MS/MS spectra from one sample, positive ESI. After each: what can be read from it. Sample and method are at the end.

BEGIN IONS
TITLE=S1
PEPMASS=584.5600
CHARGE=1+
264.2670 193 C18H34N+
265.2508 55 C18H33O+
282.2775 319 C18H36NO+
284.2930 73 C18H38NO+
300.2878 334 C18H38NO2+
318.2983 188 C18H40NO3+
548.5372 138 C36H70NO2+ loss of 2 H2O
566.5472 999 C36H72NO3+ loss of H2O
584.5520 79 C36H74NO4+ (precursor)
END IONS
Ion C36H74NO4+, likely [M+H]+ of C36H73NO4; structure open. Likely class: Sphingolipids. Confidence 1.00. It comes off at 58.3 min.

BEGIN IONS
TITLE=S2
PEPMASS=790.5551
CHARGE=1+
184.0722 999 C5H15NO4P+
185.0759 158
186.0765 128
605.5464 70 C39H73O4+
END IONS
Ion C42H81NO10P+, likely [M+H]+ of C42H80NO10P; structure open. Likely class: Glycerophospholipids. Confidence 0.93. It comes off at 59.2 min.

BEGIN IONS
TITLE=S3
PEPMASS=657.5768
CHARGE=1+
91.0537 221 C7H7+
93.0694 615 C7H9+
95.0851 999 C7H11+
97.1007 323 C7H13+
107.0849 379 C8H11+
109.1006 637 C8H13+
121.1005 496 C9H13+
123.1161 260 C9H15+
135.1159 279 C10H15+
292.2980 278
END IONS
Ion C43H77O4+, likely [M+H-H2O]+ of C43H78O5; structure open. Likely class: Glycerolipids. Confidence 0.92. It comes off at 61.6 min.

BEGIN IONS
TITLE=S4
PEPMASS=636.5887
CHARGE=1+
281.2461 111 C18H33O2+
283.2617 999 C18H35O2+
309.2772 928 C20H37O2+
311.2927 120 C20H39O2+
636.5869 453 C40H78NO4+ (precursor)
END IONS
Best ion formula, uncertain: C40H78NO4+. Likely class: Fatty Acyls. Confidence 0.87. It comes off at 60.5 min.

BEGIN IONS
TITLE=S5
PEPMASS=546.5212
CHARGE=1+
252.2671 128 C17H34N+
264.2671 999 C18H34N+
282.2776 170 C18H36NO+
END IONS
Cer 18:1;O2/18:1, C36H69NO3, [M+H-H2O]+; ceramide by its class-specific fragments. Double-bond positions are not determined. It comes off at 57.6 min.

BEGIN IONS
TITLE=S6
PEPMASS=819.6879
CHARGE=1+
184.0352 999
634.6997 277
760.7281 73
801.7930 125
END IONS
No annotation. It comes off at 61.9 min.

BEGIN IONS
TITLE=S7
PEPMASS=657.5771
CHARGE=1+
93.0694 167 C7H9+
95.0851 521 C7H11+
97.1007 185 C7H13+
107.0849 151 C8H11+
109.1006 351 C8H13+
121.1005 237 C9H13+
123.1162 165 C9H15+
135.1160 176 C10H15+
317.2820 115 C22H37O+
657.5783 999 C43H77O4+ (precursor)
END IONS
Ion C43H77O4+, likely [M+H-H2O]+ of C43H78O5; structure open. Likely class: Glycerolipids. Confidence 0.93. It comes off at 55.7 min.

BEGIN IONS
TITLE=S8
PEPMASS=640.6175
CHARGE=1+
95.0850 280 C7H11+
109.1006 155 C8H13+
264.2670 853 C18H34N+
265.2516 210 C18H33O+
282.2776 999 C18H36NO+
300.2880 743 C18H38NO2+
318.2985 166 C18H40NO3+
340.3554 316 C22H46NO+
604.5978 160 C40H78NO2+ loss of 2 H2O
622.6083 183 C40H80NO3+ loss of H2O
END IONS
Ion C40H82NO4+, likely [M+H]+ of C40H81NO4; structure open. Likely class: Sphingolipids. Confidence 0.95. It comes off at 61.1 min.

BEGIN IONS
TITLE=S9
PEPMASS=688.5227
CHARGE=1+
95.0850 105 C7H11+
135.1159 83 C10H15+
266.2827 89 C18H36N+
299.2561 347 C18H35O3+
311.2560 150 C19H35O3+
313.2717 114 C19H37O3+
325.2715 999 C20H37O3+
339.2873 792 C21H39O3+
350.2427 111 C17H37NO4P+
364.2586 129 C18H39NO4P+
END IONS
Ion C38H75NO7P+, likely [M+H]+ of C38H74NO7P; structure open. Likely class: Glycerophospholipids. Confidence 0.98. It comes off at 57.8 min.

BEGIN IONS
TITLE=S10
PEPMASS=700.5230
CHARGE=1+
95.0850 98 C7H11+
97.1006 43 C7H13+
109.1005 72 C8H13+
121.1004 54 C9H13+
266.2825 105 C18H36N+
311.2559 436 C19H35O3+
337.2713 999 C21H37O3+
339.2867 56 C21H39O3+
364.2585 165 C18H39NO4P+
390.2736 66
END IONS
C39H74NO7P, seen as [M+H]+: PE O-34:3. Compound class: ether phosphatidylethanolamine. It comes off at 57.6 min.

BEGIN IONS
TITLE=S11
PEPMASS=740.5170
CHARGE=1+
93.0694 67 C7H9+
95.0850 99 C7H11+
107.0849 47 C8H11+
109.1005 50 C8H13+
121.1004 97 C9H13+
135.1159 64 C10H15+
184.0721 999 C5H15NO4P+
311.2559 185 C19H35O3+
339.2871 177 C21H39O3+
599.4998 417 C39H67O4+
END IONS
Ion formula C41H75NO8P+; adduct and structure open. Likely class: Glycerophospholipids. Confidence 1.00. It comes off at 55.1 min.

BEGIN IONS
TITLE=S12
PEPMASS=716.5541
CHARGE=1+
95.0851 77 C7H11+
97.1007 71 C7H13+
109.1006 67 C8H13+
184.0723 107 C5H15NO4P+
280.2981 101 C19H38N+
313.2717 87 C19H37O3+
339.2875 999 C21H39O3+
353.3028 448 C22H41O3+
364.2588 69 C18H39NO4P+
378.2744 146 C19H41NO4P+
END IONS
Ion C40H79NO7P+, likely [M+H]+ of C40H78NO7P; structure open. Likely class: Glycerophospholipids. Confidence 0.99. It comes off at 60.3 min.

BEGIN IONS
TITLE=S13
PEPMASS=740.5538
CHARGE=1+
93.0694 47 C7H9+
95.0850 111 C7H11+
109.1005 62 C8H13+
121.1004 61 C9H13+
266.2827 102 C18H36N+
351.2873 72 C22H39O3+
363.2874 77 C23H39O3+
364.2587 168 C18H39NO4P+
377.3026 999 C24H41O3+
391.3184 91 C25H43O3+
END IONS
Ion formula C42H79NO7P+; adduct and structure open. Likely class: Glycerophospholipids. Confidence 0.99. It comes off at 59.4 min.

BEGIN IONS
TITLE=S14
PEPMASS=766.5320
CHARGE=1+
95.0851 142 C7H11+
109.1006 91 C8H13+
119.0849 80 C9H11+
121.1005 93 C9H13+
184.0723 839 C5H15NO4P+
203.1782 95 C15H23+
265.2510 76 C18H33O+
337.2718 78 C21H37O3+
339.2875 532 C21H39O3+
625.5159 999 C41H69O4+
END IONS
Ion formula C43H77NO8P+; adduct and structure open. Likely class: Glycerophospholipids. Confidence 1.00. It comes off at 55.7 min.

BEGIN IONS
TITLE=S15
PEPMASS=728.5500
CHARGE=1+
337.2719 42 C21H37O3+
339.2875 999 C21H39O3+
365.3027 194 C23H41O3+
390.2742 175 C20H41NO4P+
END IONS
Ion C41H79NO7P+, likely [M+H]+ of C41H78NO7P; structure open. Likely class: Glycerophospholipids. Confidence 0.96. It comes off at 61.5 min.

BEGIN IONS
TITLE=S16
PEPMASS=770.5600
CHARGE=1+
184.0723 999 C5H15NO4P+
341.3028 177 C21H41O3+
629.5465 462 C41H73O4+
END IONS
Ion formula C43H81NO8P+; adduct and structure open. Likely class: Glycerophospholipids. Confidence 1.00. It comes off at 60.4 min.

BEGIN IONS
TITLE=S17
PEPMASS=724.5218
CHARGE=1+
93.0695 72 C7H9+
95.0851 73 C7H11+
107.0850 61 C8H11+
119.0850 73 C9H11+
121.1005 66 C9H13+
133.1005 62 C10H13+
266.2828 125 C18H36N+
335.2564 72 C21H35O3+
361.2718 999 C23H37O3+
364.2589 231 C18H39NO4P+
END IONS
Ion formula C41H75NO7P+; adduct and structure open. Likely class: Glycerophospholipids. Confidence 1.00. It comes off at 57.3 min.

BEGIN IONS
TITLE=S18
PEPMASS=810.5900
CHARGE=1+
146.9809 878 C2H5NaO4P+
184.0723 999
605.5466 379
627.5292 975
751.5199 791 C41H77NaO8P+ loss of C3H9N
810.5941 559 C44H86NNaO8P+ (precursor)
END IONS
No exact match. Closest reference: PC 34:1 ([M+Na]+ 782.5670), shifted by +28.0313 (+C2H4). (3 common, 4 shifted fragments) Ion C44H86NNaO8P+, neutral C44H86NO8P. The link is tentative. It comes off at 60.5 min.

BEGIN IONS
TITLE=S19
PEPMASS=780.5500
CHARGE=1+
146.9808 999 C2H5NaO4P+
184.0722 350
575.4996 386
597.4821 660
721.4731 126 C39H71NaO8P+ loss of C3H9N
780.5430 43 C42H80NNaO8P+ (precursor)
END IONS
Ion C42H80NNaO8P+, likely [M+Na]+ of C42H80NO8P; structure open. Likely class: Glycerophospholipids. Confidence 0.96. It comes off at 55.5 min.

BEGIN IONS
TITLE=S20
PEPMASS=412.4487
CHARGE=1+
156.1738 67 C10H22N+
184.2049 24 C12H26N+
212.2360 121 C14H30N+
216.2308 15 C13H30NO+
240.2673 125 C16H34N+
244.2626 13 C15H34NO+
268.2987 21 C18H38N+
296.3295 62 C20H42N+
394.4388 131 C27H56N+ loss of H2O
412.4491 999 C27H58NO+ (precursor)
END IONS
Ion C27H58NO+, likely [M+H]+ of C27H57NO; structure open. Likely class: Organonitrogen compounds. Confidence 0.88. It comes off at 55.1 min.

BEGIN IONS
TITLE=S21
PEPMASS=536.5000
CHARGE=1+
252.2671 267 C17H34N+
264.2670 999 C18H34N+
272.2566 45 C16H34NO2+
281.0493 46
282.2775 178 C18H36NO+
299.0600 77
415.0339 50
506.4902 73 C33H64NO2+ loss of CH2O
518.4901 130 C34H64NO2+ loss of H2O
536.4929 48
END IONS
[M+H]+ of Cer 18:1;O2/16:1, C34H65NO3 (rule-based lipid annotation). It comes off at 55.6 min.

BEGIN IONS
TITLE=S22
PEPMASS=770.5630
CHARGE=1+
95.0850 100 C7H11+
109.1005 68 C8H13+
121.1004 45 C9H13+
184.0722 756 C5H15NO4P+
265.2509 75 C18H33O+
291.2667 61 C20H35O+
629.5463 999 C41H73O4+
END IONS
Ion formula C43H81NO8P+; adduct and structure open. Likely class: Glycerophospholipids. Confidence 1.00. It comes off at 58.4 min.

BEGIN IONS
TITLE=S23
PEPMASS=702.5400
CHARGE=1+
313.2719 197 C19H37O3+
339.2875 999 C21H39O3+
364.2586 170 C18H39NO4P+
END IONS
Ion formula C39H77NO7P+; adduct and structure open. Confidence 0.99. It comes off at 61.7 min.

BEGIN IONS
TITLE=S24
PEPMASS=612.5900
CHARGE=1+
264.2669 165 C18H34N+
282.2774 256 C18H36NO+
300.2878 261 C18H38NO2+
310.3088 55 C20H40NO+
312.3236 64 C20H42NO+
318.2982 155 C18H40NO3+
328.3185 53 C20H42NO2+
576.5677 138 C38H74NO2+ loss of 2 H2O
594.5784 999 C38H76NO3+ loss of H2O
612.5892 115 C38H78NO4+ (precursor)
END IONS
Ion C38H78NO4+, likely [M+H]+ of C38H77NO4; structure open. Likely class: Sphingolipids. Confidence 0.99. It comes off at 61.0 min.

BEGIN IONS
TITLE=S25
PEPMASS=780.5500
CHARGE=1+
146.9810 782 C2H5NaO4P+
184.0724 224
575.5005 360
597.4830 999
721.4742 710 C39H71NaO8P+ loss of C3H9N
780.5471 468 C42H80NNaO8P+ (precursor)
END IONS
Ion C42H80NNaO8P+, likely [M+Na]+ of C42H80NO8P; structure open. Likely class: Glycerophospholipids. Confidence 0.96. It comes off at 54.5 min.

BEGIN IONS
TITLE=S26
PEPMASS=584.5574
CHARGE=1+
255.2301 290 C16H31O2+
256.2336 256
264.2669 396 C18H34N+
282.2774 625 C18H36NO+
283.2615 267 C18H35O2+
284.2658 287
300.2878 697 C18H38NO2+
318.2984 282 C18H40NO3+
548.5374 219 C36H70NO2+ loss of 2 H2O
566.5468 999 C36H72NO3+ loss of H2O
END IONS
Ion C36H74NO4+, likely [M+H]+ of C36H73NO4; structure open. Likely class: Sphingolipids. Confidence 0.96. It comes off at 55.7 min.

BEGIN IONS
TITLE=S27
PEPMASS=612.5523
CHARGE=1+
264.2673 999 C18H34N+
284.2928 271 C18H38NO+
296.3288 288 C20H42N+
313.2718 350 C19H37O3+
339.2869 359 C21H39O3+
357.0660 315
426.4276 249 C27H56NO2+
510.5220 241 C33H68NO2+
538.5554 256 C35H72NO2+ loss of C2H2O3
594.5679 597
END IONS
Ion formula C37H74NO5+; adduct and structure open. Likely class: Glycerolipids. Confidence 0.97. It comes off at 62.0 min.

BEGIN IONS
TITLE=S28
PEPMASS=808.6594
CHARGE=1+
184.0721 41
252.2670 195 C17H34N+
264.2670 999 C18H34N+
282.2776 105 C18H36NO+
628.5995 122 C42H78NO2+
630.6147 74 C42H80NO2+
END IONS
Level 3: HexCer 18:1;O2/24:2 | C48H89NO8 | [M+H]+. Double-bond positions are not determined. It comes off at 61.4 min.

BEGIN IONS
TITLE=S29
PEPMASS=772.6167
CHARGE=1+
184.0304 999
184.8007 45
629.6600 69
630.6484 111 C43H84NO+
631.6426 840
END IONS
Ion formula C44H87NO7P+; adduct and structure open. Confidence 0.91. It comes off at 59.9 min.

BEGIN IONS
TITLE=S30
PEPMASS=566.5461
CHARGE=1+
264.2670 199 C18H34N+
265.2530 100
266.2831 172
282.2776 231 C18H36NO+
284.2932 448 C18H38NO+
300.2879 273
302.3034 92
530.5265 77 C36H68NO+ loss of 2 H2O
548.5370 999 C36H70NO2+ loss of H2O
566.5411 603 C36H72NO3+ (precursor)
END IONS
Level 3: C36H71NO3 | [M+H]+ | Cer 18:1;O2/18:0 or isomer. Double-bond positions are not determined. Compound class: ceramide. It comes off at 58.5 min.

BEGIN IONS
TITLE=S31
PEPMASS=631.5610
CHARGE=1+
95.0851 999 C7H11+
97.1007 625 C7H13+
109.1006 663 C8H13+
111.1163 303 C8H15+
121.1004 492 C9H13+
123.1161 281 C9H15+
135.1160 443 C10H15+
264.2670 774
265.2695 564
631.5613 802 C41H75O4+ (precursor)
END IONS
Best ion formula, uncertain: C41H75O4+. It comes off at 60.3 min.

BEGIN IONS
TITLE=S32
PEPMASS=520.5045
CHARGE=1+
121.1004 41 C9H13+
252.2669 125 C17H34N+
264.2670 999 C18H34N+
280.2616 171 C18H34NO+
282.2774 205 C18H36NO+
502.4955 382 C34H64NO+ loss of H2O
520.5046 106 C34H66NO2+ (precursor)
END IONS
ceramide; Cer 18:1;O2/16:0; C34H67NO3; [M+H-H2O]+. It comes off at 53.9 min.

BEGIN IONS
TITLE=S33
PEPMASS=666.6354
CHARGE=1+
95.0850 145 C7H11+
264.2670 786 C18H34N+
265.2509 257 C18H33O+
282.2775 999 C18H36NO+
283.2614 261
300.2879 811 C18H38NO2+
309.2770 205
318.2983 209 C18H40NO3+
630.6140 182 C42H80NO2+ loss of 2 H2O
648.6250 247 C42H82NO3+ loss of H2O
END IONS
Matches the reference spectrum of Cer 42:1;O3: C42H83NO4, ion [M+H]+. It comes off at 59.3 min.

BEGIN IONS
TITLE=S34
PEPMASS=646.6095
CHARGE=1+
95.0850 59 C7H11+
109.1005 44 C8H13+
252.2669 249 C17H34N+
264.2670 999 C18H34N+
282.2774 207 C18H36NO+
END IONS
ceramide; Cer 18:1;O2/24:2; C42H79NO3; [M+H]+. It comes off at 61.5 min.

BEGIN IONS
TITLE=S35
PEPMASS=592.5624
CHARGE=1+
224.2359 41 C15H30N+
236.2357 157 C16H30N+
252.2670 300 C17H34N+
264.2670 999 C18H34N+
282.2775 165 C18H36NO+
END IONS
Lipid: Cer 18:1;O2/20:1 (C38H73NO3, [M+H]+). It comes off at 61.3 min.

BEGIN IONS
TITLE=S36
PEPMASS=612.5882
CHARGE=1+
95.0850 203 C7H11+
109.1005 139 C8H13+
264.2671 855 C18H34N+
265.2512 215 C18H33O+
282.2774 999 C18H36NO+
300.2879 747 C18H38NO2+
312.3242 347 C20H42NO+
318.2979 179 C18H40NO3+
576.5678 177 C38H74NO2+ loss of 2 H2O
594.5785 252 C38H76NO3+ loss of H2O
END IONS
Ion C38H78NO4+, likely [M+H]+ of C38H77NO4; structure open. Likely class: Sphingolipids. Confidence 0.96. It comes off at 58.5 min.

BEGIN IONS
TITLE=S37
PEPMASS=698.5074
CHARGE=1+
95.0850 94 C7H11+
109.1005 61 C8H13+
121.1004 47 C9H13+
264.2671 93 C18H34N+
265.2705 69
292.2980 105 C20H38N+
309.2404 999 C19H33O3+
311.2558 186 C19H35O3+
335.2558 48 C21H35O3+
390.2740 137 C20H41NO4P+
END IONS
Ion formula C39H73NO7P+; adduct and structure open. Likely class: Glycerophospholipids. Confidence 1.00. It comes off at 55.8 min.

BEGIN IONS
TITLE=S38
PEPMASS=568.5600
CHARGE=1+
266.2830 206 C18H36N+
284.2935 589 C18H38NO+
302.3039 104 C18H40NO2+
532.5425 68 C36H70NO+ loss of 2 H2O
550.5527 999 C36H72NO2+ loss of H2O
END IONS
[M+H]+ of Cer 36:0;O2, C36H73NO3. Confidence 0.94. It comes off at 60.8 min.

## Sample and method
Source: Homo sapiens
Mass spectrometer: LTQ Orbitrap Velos
Sample: method: lipidomics, positive mode, LC-MS/MS, LTQ Orbitrap Velos; treatment: icMERS-CoV infection; time: 48 h; extract: MPLEx chloroform/methanol, lipid phase; material: primary human airway epithelial cells
Title: Primary human airway epithelial cells lipidome response to an icMERS coronavirus
